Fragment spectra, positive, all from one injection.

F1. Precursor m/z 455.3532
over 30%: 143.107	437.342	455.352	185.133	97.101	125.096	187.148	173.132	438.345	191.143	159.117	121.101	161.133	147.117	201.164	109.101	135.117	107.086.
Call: Ion formula C30H47O3+; adduct and structure open. RT = 3.8 min.
Annotated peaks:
- 97.101 C7H13+
- 107.086 C8H11+
- 109.101 C8H13+
- 121.101 C9H13+
- 125.096 C8H13O+
- 135.117 C10H15+
- 143.107 C8H15O2+
- 147.117 C11H15+
- 159.117 C12H15+
- 161.133 C12H17+
- 173.132 C13H17+
- 185.133 C14H17+
- 187.148 C14H19+
- 191.143 C13H19O+
- 201.164 C15H21+
- 437.342 C30H45O2+ loss of H2O
- 455.352 C30H47O3+ (precursor)

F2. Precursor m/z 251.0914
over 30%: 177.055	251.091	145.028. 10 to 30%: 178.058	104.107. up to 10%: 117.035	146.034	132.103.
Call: Ion formula C13H15O5+; adduct and structure open. RT = 3.9 min.
Annotated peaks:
- 117.035 C8H5O+
- 145.028 C9H5O2+
- 177.055 C10H9O3+ loss of C3H6O2
- 251.091 C13H15O5+ (precursor)
Ranked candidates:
- COc1cc(C=CC(=O)OCC2CO2)ccc1O as [M+H]+, p=0.17
- 1-feruloyl-glycerol, COc1cc(C=CC(=O)OCC(O)CO)ccc1O as [M+H-H2O]+, p=0.16
- none of these, p=0.67

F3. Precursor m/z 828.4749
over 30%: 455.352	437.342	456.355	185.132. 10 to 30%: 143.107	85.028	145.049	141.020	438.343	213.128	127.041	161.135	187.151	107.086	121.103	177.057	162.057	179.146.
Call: Ion formula C42H70NO15+; adduct and structure open. RT = 3.9 min.
Annotated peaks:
- 85.028 C4H5O2+
- 107.086 C8H11+
- 143.107 C8H15O2+
- 145.049 C6H9O4+
- 177.057 C13H7N+•
- 185.132 C14H17+
- 213.128 C15H17O+
- 437.342 C30H45O2+
- 455.352 C30H47O3+

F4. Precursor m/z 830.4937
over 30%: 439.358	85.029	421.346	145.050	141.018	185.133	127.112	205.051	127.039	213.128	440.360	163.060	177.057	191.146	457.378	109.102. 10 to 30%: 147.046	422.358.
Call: Ion formula C42H72NO15+; adduct and structure open. Likely class: Steroids and steroid derivatives. RT = 4.0 min.
Annotated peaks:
- 85.029 C4H5O2+
- 127.039 C6H7O3+
- 127.112 C8H15O+
- 141.018 C6H5O4+
- 145.050 C6H9O4+
- 163.060 C6H11O5+
- 177.057 C13H7N+•
- 185.133 C14H17+
- 205.051 C11H9O4+
- 213.128 C15H17O+
- 421.346 C30H45O+
- 439.358 C30H47O2+

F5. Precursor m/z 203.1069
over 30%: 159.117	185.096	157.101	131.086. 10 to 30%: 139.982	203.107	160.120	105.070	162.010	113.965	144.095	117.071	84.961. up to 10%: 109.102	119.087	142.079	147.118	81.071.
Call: Ion formula C13H15O2+; adduct and structure open. RT = 4.0 min.
Annotated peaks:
- 81.071 C6H9+
- 105.070 C8H9+ loss of C5H6O2
- 117.071 C9H9+ loss of C4H6O2
- 119.087 C9H11+ loss of C4H4O2
- 131.086 C10H11+ loss of C3H4O2
- 157.101 C12H13+ loss of CH2O2
- 159.117 C12H15+ loss of CO2
- 185.096 C13H13O+ loss of H2O
- 203.107 C13H15O2+ (precursor)

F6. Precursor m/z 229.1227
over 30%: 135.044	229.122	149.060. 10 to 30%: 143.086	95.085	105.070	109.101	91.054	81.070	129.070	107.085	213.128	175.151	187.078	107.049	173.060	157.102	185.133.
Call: Ion formula C15H17O2+; adduct and structure open. RT = 4.1 min.
Annotated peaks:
- 81.070 C6H9+
- 91.054 C7H7+
- 95.085 C7H11+
- 105.070 C8H9+
- 107.049 C7H7O+
- 107.085 C8H11+
- 109.101 C8H13+
- 129.070 C10H9+
- 135.044 C8H7O2+ loss of C7H10
- 143.086 C11H11+ loss of C4H6O2
- 149.060 C9H9O2+ loss of C6H8
- 157.102 C12H13+ loss of C3H4O2
- 173.060 C11H9O2+ loss of C4H8
- 185.133 C14H17+ loss of CO2
- 229.122 C15H17O2+ (precursor)

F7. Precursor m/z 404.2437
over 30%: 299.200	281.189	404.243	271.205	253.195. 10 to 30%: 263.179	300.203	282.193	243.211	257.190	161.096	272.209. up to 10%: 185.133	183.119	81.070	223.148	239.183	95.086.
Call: Ion formula C23H34NO5+; adduct and structure open. RT = 4.2 min.
Annotated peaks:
- 81.070 C6H9+
- 95.086 C7H11+
- 161.096 C11H13O+
- 185.133 C14H17+
- 223.148 C17H19+
- 243.211 C18H27+
- 253.195 C19H25+
- 257.190 C18H25O+
- 263.179 C20H23+
- 271.205 C19H27O+
- 281.189 C20H25O+
- 299.200 C20H27O2+
- 404.243 C23H34NO5+ (precursor)

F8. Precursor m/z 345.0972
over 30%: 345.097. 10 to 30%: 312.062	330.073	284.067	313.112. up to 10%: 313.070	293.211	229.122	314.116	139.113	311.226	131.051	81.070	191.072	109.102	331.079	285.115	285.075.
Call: Ion C18H17O7+, likely [M+H]+ of C18H16O7; structure open. RT = 4.2 min.
Annotated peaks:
- 81.070 C6H9+
- 229.122 C15H17O2+
- 284.067 C16H12O5+•
- 285.075 C16H13O5+ loss of C2H4O2
- 312.062 C17H12O6+•
- 313.070 C17H13O6+ loss of CH4O
- 330.073 C17H14O7+•
- 345.097 C18H17O7+ (precursor)
Ranked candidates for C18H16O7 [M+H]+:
- Eupatorin, COc1ccc(-c2cc(=O)c3c(O)c(OC)c(OC)cc3o2)cc1O, p=0.20
- COc1ccc(-c2coc3cc(OC)c(O)c(OC)c3c2=O)cc1O, p=0.05
- Vavain, COc1cc(O)c2c(=O)c(-c3cc(O)c(OC)c(OC)c3)coc2c1, p=0.03
- none of these, p=0.72

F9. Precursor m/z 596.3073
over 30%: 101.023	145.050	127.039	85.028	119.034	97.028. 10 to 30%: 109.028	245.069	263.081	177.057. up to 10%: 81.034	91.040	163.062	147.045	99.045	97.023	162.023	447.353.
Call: Ion formula C30H46NO11+; adduct and structure open. RT = 4.4 min.
Annotated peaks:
- 81.034 C5H5O+
- 85.028 C4H5O2+
- 91.040 C3H7O3+
- 97.028 C5H5O2+
- 99.045 C5H7O2+
- 101.023 C4H5O3+
- 109.028 C6H5O2+
- 119.034 C4H7O4+
- 127.039 C6H7O3+
- 145.050 C6H9O4+
- 177.057 C13H7N+•
- 245.069 C13H11NO4+•
- 263.081 C13H13NO5+•

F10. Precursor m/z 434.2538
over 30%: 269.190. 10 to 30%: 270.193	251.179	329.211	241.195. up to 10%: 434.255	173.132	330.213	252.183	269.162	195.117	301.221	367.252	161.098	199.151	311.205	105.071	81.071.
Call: Ion formula C24H36NO6+; adduct and structure open. RT = 4.5 min.
Annotated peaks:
- 173.132 C13H17+
- 195.117 C15H15+
- 241.195 C18H25+
- 251.179 C19H23+
- 269.190 C19H25O+
- 329.211 C21H29O3+
- 434.255 C24H36NO6+ (precursor)

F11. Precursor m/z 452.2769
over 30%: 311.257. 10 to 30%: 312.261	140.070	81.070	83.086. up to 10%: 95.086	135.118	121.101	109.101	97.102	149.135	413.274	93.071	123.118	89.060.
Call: Lipid: LPE 16:1 (C21H42NO7P, [M+H]+). RT = 4.9 min.
Annotated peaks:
- 81.070 C6H9+
- 83.086 C6H11+
- 93.071 C7H9+
- 95.086 C7H11+
- 97.102 C7H13+
- 109.101 C8H13+
- 121.101 C9H13+
- 140.070 C7H10NO2+
- 311.257 C19H35O3+

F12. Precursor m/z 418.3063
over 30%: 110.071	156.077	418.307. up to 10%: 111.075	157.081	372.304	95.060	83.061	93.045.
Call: Ion C24H40N3O3+, likely [M+H]+ of C24H39N3O3; structure open. RT = 5.0 min.
Annotated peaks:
- 110.071 C5H8N3+
- 156.077 C6H10N3O2+
- 418.307 C24H40N3O3+ (precursor)

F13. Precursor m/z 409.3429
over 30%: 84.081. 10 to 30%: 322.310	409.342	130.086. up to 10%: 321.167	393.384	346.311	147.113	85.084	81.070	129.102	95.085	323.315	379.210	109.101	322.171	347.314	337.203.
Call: C24H44N2O3, [M+H]+: FA 18:2 amide of lysine or an isomer (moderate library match). RT = 5.0 min.
Annotated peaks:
- 81.070 C6H9+
- 84.081 C5H10N+
- 95.085 C7H11+
- 109.101 C8H13+
- 129.102 C6H13N2O+
- 130.086 C6H12NO2+
- 147.113 C6H15N2O2+
- 346.311 C23H40NO+ loss of CH5NO2
- 409.342 C24H45N2O3+ (precursor)

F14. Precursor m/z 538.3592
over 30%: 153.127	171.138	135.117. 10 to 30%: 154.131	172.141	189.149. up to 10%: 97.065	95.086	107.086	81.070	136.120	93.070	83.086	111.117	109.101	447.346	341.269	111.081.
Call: Ion C26H52NO10+, likely [M+NH4]+ of C26H48O10; structure open. Likely class: Fatty Acyls. RT = 5.1 min.
Annotated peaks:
- 81.070 C6H9+
- 93.070 C7H9+
- 95.086 C7H11+
- 97.065 C6H9O+
- 107.086 C8H11+
- 135.117 C10H15+
- 153.127 C10H17O+
- 171.138 C10H19O2+
- 189.149 C10H21O3+

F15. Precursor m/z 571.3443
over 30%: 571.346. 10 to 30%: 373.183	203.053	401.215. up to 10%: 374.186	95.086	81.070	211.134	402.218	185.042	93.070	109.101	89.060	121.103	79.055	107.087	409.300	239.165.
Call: Ion C28H52NaO10+, likely [M+Na]+ of C28H52O10; structure open. RT = 5.3 min.
Annotated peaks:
- 79.055 C6H7+
- 81.070 C6H9+
- 89.060 C4H9O2+
- 93.070 C7H9+
- 95.086 C7H11+
- 107.087 C8H11+
- 109.101 C8H13+
- 185.042 C6H10NaO5+
- 203.053 C6H12NaO6+
- 211.134 C12H19O3+
- 239.165 C14H23O3+
- 571.346 C28H52NaO10+ (precursor)
Ranked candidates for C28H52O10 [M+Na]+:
- CCCCCCCCCC(CC(=O)O)OC(=O)CC(CCCCCCC)OC1OC(CO)C(O)C(O)C1O (in silico), p=0.13
- CCCCCCCCCC(CC(=O)OC(CCCCCCC)CC(=O)O)OC1OC(CO)C(O)C(O)C1O (in silico), p=0.06
- none of these, p=0.81

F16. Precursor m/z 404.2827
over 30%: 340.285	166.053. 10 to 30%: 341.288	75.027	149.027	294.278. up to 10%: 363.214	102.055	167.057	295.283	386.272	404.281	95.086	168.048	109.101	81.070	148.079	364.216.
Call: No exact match. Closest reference: Met-C16:0, CCCCCCCCCCCCCCCC(=O)NC(CCSC)C(=O)O ([M+H]+ 388.2880), shifted by +15.9949 (+O). (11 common, 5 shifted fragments) So [M+H]+ of C21H41NO4S. The formula is firmer than the structure. RT = 5.4 min.
Annotated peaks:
- 81.070 C6H9+
- 95.086 C7H11+
- 102.055 C4H8NO2+
- 109.101 C8H13+
- 149.027 C5H9O3S+
- 166.053 C5H12NO3S+
- 168.048 C8H10NOS+
- 294.278 C19H36NO+
- 340.285 C20H38NO3+ loss of CH4OS
- 404.281 C21H42NO4S+ (precursor)

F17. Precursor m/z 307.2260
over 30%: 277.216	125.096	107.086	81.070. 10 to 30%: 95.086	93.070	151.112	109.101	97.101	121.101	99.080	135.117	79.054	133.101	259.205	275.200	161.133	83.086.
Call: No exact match. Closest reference: FA 18:3;O ([M+H]+ 295.2268), shifted by +12.0000 (+C). 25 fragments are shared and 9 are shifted. So [M+H]+ of C19H30O3. The formula is firmer than the structure. RT = 5.5 min.
Annotated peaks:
- 79.054 C6H7+
- 81.070 C6H9+
- 83.086 C6H11+
- 93.070 C7H9+
- 95.086 C7H11+
- 97.101 C7H13+
- 99.080 C6H11O+
- 107.086 C8H11+
- 109.101 C8H13+
- 121.101 C9H13+
- 125.096 C8H13O+
- 133.101 C10H13+
- 135.117 C10H15+
- 151.112 C10H15O+
- 161.133 C12H17+
- 277.216 C18H29O2+ loss of CH2O

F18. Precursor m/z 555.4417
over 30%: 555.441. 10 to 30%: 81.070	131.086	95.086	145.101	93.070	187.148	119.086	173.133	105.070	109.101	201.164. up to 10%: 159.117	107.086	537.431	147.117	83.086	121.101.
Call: Ion formula C36H59O4+; adduct and structure open. RT = 5.6 min.
Annotated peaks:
- 81.070 C6H9+
- 83.086 C6H11+
- 93.070 C7H9+
- 95.086 C7H11+
- 105.070 C8H9+
- 107.086 C8H11+
- 109.101 C8H13+
- 119.086 C9H11+
- 121.101 C9H13+
- 131.086 C10H11+
- 145.101 C11H13+
- 147.117 C11H15+
- 159.117 C12H15+
- 173.133 C13H17+
- 187.148 C14H19+
- 201.164 C15H21+
- 537.431 C36H57O3+ loss of H2O
- 555.441 C36H59O4+ (precursor)

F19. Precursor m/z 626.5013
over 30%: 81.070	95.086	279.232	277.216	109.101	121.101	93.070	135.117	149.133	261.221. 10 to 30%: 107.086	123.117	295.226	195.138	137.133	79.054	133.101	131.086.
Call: Ion C36H68NO7+, likely [M+NH4]+ of C36H64O7; structure open. Likely class: Fatty Acyls. RT = 5.6 min.
Annotated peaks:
- 79.054 C6H7+
- 81.070 C6H9+
- 93.070 C7H9+
- 95.086 C7H11+
- 107.086 C8H11+
- 109.101 C8H13+
- 121.101 C9H13+
- 123.117 C9H15+
- 131.086 C10H11+
- 133.101 C10H13+
- 135.117 C10H15+
- 137.133 C10H17+
- 149.133 C11H17+
- 195.138 C12H19O2+
- 261.221 C18H29O+
- 277.216 C18H29O2+
- 279.232 C18H31O2+
- 295.226 C18H31O3+

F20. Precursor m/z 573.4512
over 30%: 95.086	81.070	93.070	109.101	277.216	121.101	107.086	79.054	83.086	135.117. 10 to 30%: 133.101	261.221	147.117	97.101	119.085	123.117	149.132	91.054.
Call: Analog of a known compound (CC(=O)OC(C)(C)C1CCC(C)(C2CCC3(C)C2CCC2C4(C)CCC(O)C(C)(C)C4CCC23C)O1); mass difference +70.0419, +C4H6O. (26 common, 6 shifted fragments) Likely C36H60O5, observed as [M+H]+. The scaffold is a hypothesis. RT = 5.6 min.
Annotated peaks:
- 81.070 C6H9+
- 83.086 C6H11+
- 91.054 C7H7+
- 93.070 C7H9+
- 95.086 C7H11+
- 97.101 C7H13+
- 107.086 C8H11+
- 109.101 C8H13+
- 119.085 C9H11+
- 121.101 C9H13+
- 123.117 C9H15+
- 133.101 C10H13+
- 135.117 C10H15+
- 147.117 C11H15+
- 149.132 C11H17+
- 261.221 C18H29O+
- 277.216 C18H29O2+

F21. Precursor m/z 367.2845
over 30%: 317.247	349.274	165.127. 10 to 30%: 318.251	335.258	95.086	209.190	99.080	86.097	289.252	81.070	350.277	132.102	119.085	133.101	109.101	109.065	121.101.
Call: The ion is best explained as C22H39O4+. RT = 5.6 min.
Annotated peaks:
- 81.070 C6H9+
- 95.086 C7H11+
- 99.080 C6H11O+
- 109.065 C7H9O+
- 109.101 C8H13+
- 119.085 C9H11+
- 121.101 C9H13+
- 133.101 C10H13+
- 165.127 C11H17O+
- 209.190 C14H25O+
- 289.252 C20H33O+ loss of C2H6O3
- 317.247 C21H33O2+ loss of CH6O2
- 335.258 C21H35O3+ loss of CH4O
- 349.274 C22H37O3+ loss of H2O

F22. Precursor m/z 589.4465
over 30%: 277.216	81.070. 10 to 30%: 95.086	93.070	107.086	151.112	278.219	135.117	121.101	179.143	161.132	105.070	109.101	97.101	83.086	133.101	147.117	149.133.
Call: Ion formula C36H61O6+; adduct and structure open. RT = 5.6 min.
Annotated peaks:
- 81.070 C6H9+
- 83.086 C6H11+
- 93.070 C7H9+
- 95.086 C7H11+
- 97.101 C7H13+
- 105.070 C8H9+
- 107.086 C8H11+
- 109.101 C8H13+
- 121.101 C9H13+
- 133.101 C10H13+
- 135.117 C10H15+
- 147.117 C11H15+
- 149.133 C11H17+
- 151.112 C10H15O+
- 161.132 C12H17+
- 179.143 C12H19O+
- 277.216 C18H29O2+

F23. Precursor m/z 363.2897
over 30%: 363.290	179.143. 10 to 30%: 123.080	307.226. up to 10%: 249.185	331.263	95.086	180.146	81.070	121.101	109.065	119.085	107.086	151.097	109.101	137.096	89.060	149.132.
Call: Ion formula C23H39O3+; adduct and structure open. RT = 5.7 min.
Annotated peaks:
- 81.070 C6H9+
- 95.086 C7H11+
- 107.086 C8H11+
- 109.065 C7H9O+
- 109.101 C8H13+
- 119.085 C9H11+
- 121.101 C9H13+
- 123.080 C8H11O+
- 137.096 C9H13O+
- 149.132 C11H17+
- 179.143 C12H19O+
- 249.185 C16H25O2+
- 307.226 C19H31O3+ loss of C4H8
- 331.263 C22H35O2+ loss of CH4O
- 363.290 C23H39O3+ (precursor)

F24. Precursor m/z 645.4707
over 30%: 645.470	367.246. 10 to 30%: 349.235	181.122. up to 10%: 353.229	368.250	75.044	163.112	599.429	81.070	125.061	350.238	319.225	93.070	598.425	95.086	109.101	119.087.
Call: Ion C37H66NaO7+, likely [M+Na]+ of C37H66O7; structure open. RT = 5.8 min.
Annotated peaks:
- 75.044 C3H7O2+
- 81.070 C6H9+
- 93.070 C7H9+
- 95.086 C7H11+
- 109.101 C8H13+
- 163.112 C11H15O+
- 181.122 C11H17O2+
- 319.225 C18H32NaO3+
- 353.229 C18H34NaO5+
- 599.429 C35H60NaO6+ loss of C2H6O
- 645.470 C37H66NaO7+ (precursor)

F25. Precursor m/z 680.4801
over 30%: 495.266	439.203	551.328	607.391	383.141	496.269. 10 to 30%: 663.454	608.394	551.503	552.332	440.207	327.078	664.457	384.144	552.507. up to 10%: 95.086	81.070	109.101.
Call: Ion formula C42H67NO4P+; adduct and structure open. RT = 5.8 min.
Annotated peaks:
- 81.070 C6H9+
- 95.086 C7H11+
- 109.101 C8H13+
- 327.078 C18H16O4P+
- 383.141 C22H24O4P+
- 439.203 C26H32O4P+
- 495.266 C30H40O4P+
- 551.328 C34H48O4P+
- 551.503 C38H65NO+•
- 607.391 C38H56O4P+ loss of C4H11N
- 663.454 C42H64O4P+ loss of NH3
- 664.457 C42H65O4P+•

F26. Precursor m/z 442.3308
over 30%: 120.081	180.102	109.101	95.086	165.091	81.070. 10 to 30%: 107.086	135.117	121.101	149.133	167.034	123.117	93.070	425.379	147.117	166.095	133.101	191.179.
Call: Ion C28H44NO3+, likely [M+H]+ of C28H43NO3; structure open. RT = 5.8 min.
Annotated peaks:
- 81.070 C6H9+
- 93.070 C7H9+
- 95.086 C7H11+
- 107.086 C8H11+
- 109.101 C8H13+
- 120.081 C8H10N+
- 121.101 C9H13+
- 123.117 C9H15+
- 133.101 C10H13+
- 135.117 C10H15+
- 147.117 C11H15+
- 149.133 C11H17+
- 165.091 C10H13O2+
- 180.102 C10H14NO2+
- 191.179 C14H23+

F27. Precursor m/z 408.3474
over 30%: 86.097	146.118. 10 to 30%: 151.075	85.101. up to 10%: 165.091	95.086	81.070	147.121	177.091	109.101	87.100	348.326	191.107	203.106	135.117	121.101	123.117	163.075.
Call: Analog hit: FA 18:2 amide of leucine | [M+H]+ | delta +14.0157 | +CH2. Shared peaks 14, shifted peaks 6. Ion C25H46NO3+, neutral C25H45NO3. Most simply one more CH2 (methylated form or homolog), position undetermined. The link is tentative. RT = 5.8 min.
Annotated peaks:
- 81.070 C6H9+
- 86.097 C5H12N+
- 95.086 C7H11+
- 109.101 C8H13+
- 121.101 C9H13+
- 123.117 C9H15+
- 135.117 C10H15+
- 146.118 C7H16NO2+
- 348.326 C23H42NO+ loss of C2H4O2

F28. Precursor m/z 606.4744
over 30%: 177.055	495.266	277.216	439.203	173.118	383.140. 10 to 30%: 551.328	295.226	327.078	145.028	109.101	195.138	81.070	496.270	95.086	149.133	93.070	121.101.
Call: Ion C36H64NO6+, likely [M+NH4]+ of C36H60O6; structure open. RT = 5.9 min.
Annotated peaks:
- 81.070 C6H9+
- 93.070 C7H9+
- 95.086 C7H11+
- 109.101 C8H13+
- 121.101 C9H13+
- 145.028 C9H5O2+
- 149.133 C11H17+
- 173.118 C9H17O3+
- 177.055 C10H9O3+
- 195.138 C12H19O2+
- 277.216 C18H29O2+
- 295.226 C18H31O3+
Ranked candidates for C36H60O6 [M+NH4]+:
- COc1cc(C=CC(=O)OCCCCCCCCCCCCCCCCCCCCCCCCCC(=O)O)ccc1O (in silico), p=0.09
- CCOC(=O)CCCCCCCCCCCCCCCCCCCCCCCOC(=O)C=Cc1ccc(O)c(OC)c1, p=0.09
- none of these, p=0.82

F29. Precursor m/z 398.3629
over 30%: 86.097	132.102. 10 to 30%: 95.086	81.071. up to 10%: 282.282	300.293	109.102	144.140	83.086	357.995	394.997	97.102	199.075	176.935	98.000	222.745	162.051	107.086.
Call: Level 3: C24H47NO3 | [M+H]+ | OC(=O)C(CC(C)C)NC(=O)CCCCCCCCCCCCCCCCC or isomer The spectrum does not place double bonds or branches. RT = 6.0 min.
Annotated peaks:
- 81.071 C6H9+
- 83.086 C6H11+
- 86.097 C5H12N+
- 95.086 C7H11+
- 97.102 C7H13+
- 107.086 C8H11+
- 109.102 C8H13+
- 132.102 C6H14NO2+

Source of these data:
Source: Zea mays with Bacillus subtilis
Mass spectrometer: Q-Exactive
Study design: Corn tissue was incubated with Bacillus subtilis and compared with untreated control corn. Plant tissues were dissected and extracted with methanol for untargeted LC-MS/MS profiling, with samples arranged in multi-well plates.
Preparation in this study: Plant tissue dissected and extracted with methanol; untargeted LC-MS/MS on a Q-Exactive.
Extract: methanol
Treatment: Bacillus subtilis inoculation
Material: corn plant tissue
Study: Corn-Bacillus Interaction V
Accession: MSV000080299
